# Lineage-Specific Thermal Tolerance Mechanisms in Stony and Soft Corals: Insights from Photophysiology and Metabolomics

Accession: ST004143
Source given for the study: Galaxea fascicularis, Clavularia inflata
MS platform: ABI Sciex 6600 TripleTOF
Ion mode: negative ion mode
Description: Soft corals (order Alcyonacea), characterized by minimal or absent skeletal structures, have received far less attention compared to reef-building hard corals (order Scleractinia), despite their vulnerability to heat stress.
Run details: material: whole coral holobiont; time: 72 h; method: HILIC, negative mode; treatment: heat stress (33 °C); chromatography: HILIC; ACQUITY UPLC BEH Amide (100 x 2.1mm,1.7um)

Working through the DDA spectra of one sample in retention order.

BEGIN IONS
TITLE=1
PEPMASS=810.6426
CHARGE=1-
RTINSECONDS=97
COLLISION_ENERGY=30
89.0229 7
119.0350 6 C4H7O4-
179.0582 8 C9H9NO3-•
630.5467 7 C40H72NO4-
630.5787 66
648.5982 16
750.5545 7
808.6017 6
810.6461 999 precursor
END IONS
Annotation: Lipid HexCer 41:2;O3 (C47H89NO9, [M-H]-); chains and positions are not fixed.

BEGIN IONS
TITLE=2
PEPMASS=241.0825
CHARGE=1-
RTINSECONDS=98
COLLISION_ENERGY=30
41.9981 999 CNO-
59.0106 546
61.9888 700
71.0150 150
97.0303 350
125.0358 995 C5H5N2O2-
END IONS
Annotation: The ion is C10H13N2O5-.

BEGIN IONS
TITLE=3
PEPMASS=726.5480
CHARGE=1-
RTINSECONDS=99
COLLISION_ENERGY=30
89.0229 17
179.0542 38
187.0286 10
303.2242 31
304.2342 19
305.2256 50 C23H29-
306.2323 6
307.2517 31 C19H33NO2-•
546.4872 273 C35H64NO3-
564.4794 17 C38H62NO2-
564.5015 90 C35H66NO4-
578.2216 17
578.2469 26
676.5121 37 C40H70NO7- (CH6O2 lost)
724.2524 10
726.5542 999 precursor
END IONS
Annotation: Ion C41H76NO9-, likely [M-H]- of C41H77NO9; structure open. Likely class: Sphingolipids.

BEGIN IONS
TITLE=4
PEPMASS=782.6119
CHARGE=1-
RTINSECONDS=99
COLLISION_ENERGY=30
89.0232 7
179.0504 5 C13H7O-
327.2996 7
602.5488 54 C39H72NO3-
620.5577 25 C39H74NO4-
782.6132 999 precursor
END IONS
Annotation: Lipid HexCer 39:2;O3 (C45H85NO9, [M-H]-); chains and positions are not fixed.

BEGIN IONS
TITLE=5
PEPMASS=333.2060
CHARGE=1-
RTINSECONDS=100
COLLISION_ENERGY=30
43.0187 71 C2H3O-
59.0130 167 C2H3O2-
69.0335 69 C4H5O-
71.0164 57
111.0802 91
119.0848 84
121.1033 201
123.0805 82 C8H11O-
127.0755 90 C7H11O2-
131.0876 70
133.0656 57 C9H9O-
135.0808 259 C9H11O-
135.1198 72
137.0603 94 C8H9O2-
137.0970 161 C9H13O-
145.1023 134 C11H13-
147.0807 97 C10H11O-
147.1169 105 C11H15-
149.0969 165 C10H13O-
155.0736 50
161.1317 70
188.1229 55
199.0945 70
199.1487 217 C15H19-
215.1466 59
217.1611 109
225.1641 129 C17H21-
227.1797 60 C17H23-
253.1943 999 C19H25- (CH4O4 lost)
259.1729 50
261.1865 154 C17H25O2- (C3H4O2 lost)
271.2052 861 C19H27O- (CH2O3 lost)
273.1833 51
275.2054 194
289.2214 79
297.1819 122
END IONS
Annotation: Ion C20H29O4-, likely [M-H]- of C20H30O4; structure open.

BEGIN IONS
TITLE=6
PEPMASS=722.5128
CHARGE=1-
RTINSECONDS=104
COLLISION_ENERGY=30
259.2394 6
303.2328 359 C20H31O2-
418.2739 10
436.2831 53 C21H43NO6P-
720.2094 7
720.4924 5
722.5153 999 precursor
END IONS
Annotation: Ion C41H73NO7P-, likely [M-H]- of C41H74NO7P; structure open. Likely class: Glycerophospholipids.

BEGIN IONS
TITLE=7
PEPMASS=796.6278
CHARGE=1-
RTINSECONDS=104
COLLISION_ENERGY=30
179.0578 8 C9H9NO3-•
607.1912 6
616.5630 37
634.5783 29 C40H76NO4-
782.6111 28 C45H84NO9- (CH2 lost)
794.0704 11
796.6343 999 precursor
END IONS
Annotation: Ion C46H86NO9-, likely [M-H]- of C46H87NO9; structure open. Likely class: Sphingolipids.

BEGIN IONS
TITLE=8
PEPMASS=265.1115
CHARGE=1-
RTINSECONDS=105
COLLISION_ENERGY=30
79.9606 21
96.9607 999 HO4S-
109.0292 11
149.0625 10
169.0865 26
END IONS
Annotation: Ion C11H21O5S-, likely [M-H]- of C11H22O5S; structure open. Likely class: Organic sulfuric acids and derivatives.
Chance of each structure for C11H22O5S [M-H]-: 3-oxoundecyl hydrogen sulfate, CCCCCCCCC(=O)CCOS(=O)(=O)O, p=0.13; other, p=0.87

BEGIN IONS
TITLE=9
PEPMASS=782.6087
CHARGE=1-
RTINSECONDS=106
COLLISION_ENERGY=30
89.0236 5 C3H5O3-
179.0551 7 C6H11O6-
436.2701 10
602.5471 71
620.5588 19 C39H74NO4-
722.4977 18
782.6140 999 precursor
END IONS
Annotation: Ion C45H84NO9-, likely [M-H]- of C45H85NO9; structure open. Likely class: Sphingolipids.

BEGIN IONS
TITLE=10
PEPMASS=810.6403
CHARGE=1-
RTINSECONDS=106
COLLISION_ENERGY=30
119.0344 5 C4H7O4-
179.0557 6 C6H11O6-
630.5767 51
648.5901 20 C41H78NO4-
808.6276 10
810.6454 999 precursor
END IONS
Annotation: Lipid HexCer 41:2;O3 (C47H89NO9, [M-H]-); chains and positions are not fixed.

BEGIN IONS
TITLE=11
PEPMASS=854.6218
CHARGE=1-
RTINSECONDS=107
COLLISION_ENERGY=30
303.2306 12
733.5036 19
734.5051 12
778.5876 12
779.5751 18
780.5892 999 C45H83NO7P- (C3H6O2 lost)
792.5885 19
794.6190 253 C47H87O7P-•
795.5366 19
808.6263 45
811.6517 14
END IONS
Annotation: Ion C48H89NO9P-, likely [M+CH3COO]- of C46H86NO7P; structure open. Likely class: Glycerophospholipids.

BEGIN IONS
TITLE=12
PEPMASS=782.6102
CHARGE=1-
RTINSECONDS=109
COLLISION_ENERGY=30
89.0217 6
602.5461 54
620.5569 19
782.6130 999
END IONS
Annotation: Lipid HexCer 39:2;O3 (C45H85NO9, [M-H]-); chains and positions are not fixed.

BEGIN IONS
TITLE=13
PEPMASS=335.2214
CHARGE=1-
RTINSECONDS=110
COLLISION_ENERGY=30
59.0139 19
81.0346 22
83.0491 140
95.0504 28
97.0672 30
99.0801 41
120.0547 24
121.0654 34
123.0810 47 C8H11O-
125.0608 55 C7H9O2-
133.0677 17
135.0797 62
137.0593 22
137.0997 20
143.0702 238 C7H11O3-
147.0779 27
155.0728 26
177.1594 22
181.0897 20
184.0704 76
189.1620 256
201.1616 38
215.1471 37
218.1669 26
219.1742 58 C15H23O-
233.1605 28
245.1912 53 C17H25O- (C3H6O3 lost)
255.2092 217
271.2110 24
273.2220 999 C19H29O- (CH2O3 lost)
275.1980 19
289.2176 41 C19H29O2- (CH2O2 lost)
291.2289 69
299.2012 59 C20H27O2- (2 H2O lost)
317.2115 169 C20H29O3- (H2O lost)
335.2177 53
END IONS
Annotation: Ion C20H31O4-, likely [M-H]- of C20H32O4; structure open.

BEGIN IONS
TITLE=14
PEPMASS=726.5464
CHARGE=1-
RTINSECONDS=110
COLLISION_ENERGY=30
89.0236 11 C3H5O3-
119.0352 15 C4H7O4-
143.0318 5
179.0544 7
292.2599 6
546.4847 94
564.4852 7 C31H66NO7-
564.5035 33
724.2250 8
724.2514 8
726.5508 999 precursor
END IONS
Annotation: Ion C41H76NO9-, likely [M-H]- of C41H77NO9; structure open. Likely class: Sphingolipids.

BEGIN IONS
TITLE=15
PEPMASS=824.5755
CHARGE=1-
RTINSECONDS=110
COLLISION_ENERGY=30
301.2171 38
750.5430 999 C43H77NO7P- (C3H6O2 lost)
782.6083 18
818.5784 22
824.5787 89 precursor
END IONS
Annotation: The ion is C46H83NO9P-. Likely class: Glycerophospholipids.

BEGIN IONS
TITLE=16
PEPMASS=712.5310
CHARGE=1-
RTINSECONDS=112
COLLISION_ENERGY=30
59.0154 6
71.0135 6 C3H3O2-
89.0251 15 C3H5O3-
119.0331 16
161.0503 6
179.0568 17 C6H11O6-
271.2220 8
509.4491 24
532.4745 99 C34H62NO3-
550.4769 53 C38H62O2-•
608.1639 7
608.2005 9
710.2518 6
712.5321 999 precursor
END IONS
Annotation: Ion C40H74NO9-, likely [M-H]- of C40H75NO9; structure open. Likely class: Sphingolipids.

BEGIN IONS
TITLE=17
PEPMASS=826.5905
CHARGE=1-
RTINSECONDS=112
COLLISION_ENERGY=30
303.2297 45
752.5614 999 C43H79NO7P- (C3H6O2 lost)
764.5654 14
776.5602 19
826.5922 86 precursor
END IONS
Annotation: The ion is C46H85NO9P-. Likely class: Glycerophospholipids.

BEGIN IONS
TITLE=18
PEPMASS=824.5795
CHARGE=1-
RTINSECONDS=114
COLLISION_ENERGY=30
301.2154 41 C20H29O2-
750.5460 999 C43H77NO7P- (C3H6O2 lost)
824.5798 66 precursor
END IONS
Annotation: The ion is C46H83NO9P-. Likely class: Glycerophospholipids.
